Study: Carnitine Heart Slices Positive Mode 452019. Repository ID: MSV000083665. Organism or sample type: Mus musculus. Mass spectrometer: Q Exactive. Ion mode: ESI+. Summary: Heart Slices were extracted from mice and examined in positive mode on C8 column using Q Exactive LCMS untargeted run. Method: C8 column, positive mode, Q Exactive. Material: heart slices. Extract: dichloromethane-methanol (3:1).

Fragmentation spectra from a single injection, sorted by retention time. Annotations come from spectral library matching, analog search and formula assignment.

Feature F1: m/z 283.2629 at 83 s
mid-size peaks, 5 to 30%: 135.117 [C10H15+]; 85.102 [C6H13+]; 137.046; 84.045
big peaks, over 30%: 69.070 [C5H9+]; 57.071 [C4H9+]; 81.070 [C6H9+]; 152.057; 83.086 [C6H11+]; 55.055 [C4H7+]; 95.086 [C7H11+]; 67.055 [C5H7+]; 71.086 [C5H11+]; 93.070 [C7H9+]; 97.101 [C7H13+]; 109.101 [C8H13+]; 150.077; 107.086 [C8H11+]; 121.101 [C9H13+]; 126.022; 247.241 [C18H31+]; 79.055 [C6H7+]
Call: The ion is C18H35O2+. Confidence 1.00.

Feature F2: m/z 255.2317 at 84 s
mid-size peaks, 5 to 30%: 255.231 [C16H31O2+ (precursor)]; 107.086 [C8H11+]; 97.065 [C6H9O+]; 121.101 [C9H13+]
big peaks, over 30%: 69.070 [C5H9+]; 81.070 [C6H9+]; 57.071 [C4H9+]; 95.086 [C7H11+]; 181.979; 55.055 [C4H7+]; 83.086 [C6H11+]; 67.055 [C5H7+]; 71.086 [C5H11+]; 97.102 [C7H13+]; 199.990; 219.210 [C16H27+]; 93.070 [C7H9+]; 140.068; 109.101 [C8H13+]; 163.968; 135.117 [C10H15+]; 79.055 [C6H7+]
Call: The ion is best explained as C16H31O2+.

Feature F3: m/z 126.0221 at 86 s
small peaks, up to 5%: 81.071; 81.053; 108.996 [C2H5O3S+]; 124.039; 57.045; 82.066; 55.019; 71.050
mid-size peaks, 5 to 30%: 84.960; 124.059
big peaks, over 30%: 126.022 [C2H8NO3S+ (precursor)]; 108.012 [C2H6NO2S+]
Call: C2H7NO3S, seen as [M+H]+; assigned to Taurine, NCCS(=O)(=O)O. Confidence 0.93.
Ranked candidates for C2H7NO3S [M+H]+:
  Taurine, NCCS(=O)(=O)O (93%)
  none of these (7%)

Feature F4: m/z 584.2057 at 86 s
mid-size peaks, 5 to 30%: 177.032; 149.074 [C5H13N2OS+]; 118.032 [C4H8NOS+]; 326.101; 185.038; 131.045 [C4H7N2O3+]; 104.107 [C5H14NO+]; 169.986; 71.061 [C3H7N2+]; 130.050 [C5H8NO3+]; 77.006 [C2H5OS+]; 137.046; 85.040 [C3H5N2O+]; 436.131; 130.032 [C5H8NOS+]; 185.960 [C4N3O4S+]; 102.038 [C4H8NS+]; 209.005
big peaks, over 30%: 325.099; 147.059 [C5H11N2OS+]; 231.043; 454.141 [C18H24N5O7S+]
Call: Ion C21H38N5O10S2+, likely [M+H]+ of C21H37N5O10S2; structure open. Confidence 0.92.
Ranked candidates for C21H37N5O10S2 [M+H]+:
  CC(C)(CO)C(O)C(=O)NCCC(=O)NCCSSCC(NC(=O)CCC(N)C(=O)O)C(=O)NCC(=O)O (in silico) (23%)
  none of these (77%)

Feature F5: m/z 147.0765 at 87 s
small peaks, up to 5%: 87.045; 85.048; 130.086; 56.050 [C3H6N+]; 60.081
mid-size peaks, 5 to 30%: 84.081; 102.055 [C4H8NO2+]
big peaks, over 30%: 84.045 [C4H6NO+]; 130.050 [C5H8NO3+]
Call: [M+H]+, C5H10N2O3, N=C(O)CCC(N)C(=O)O, Glutamine [level 2]
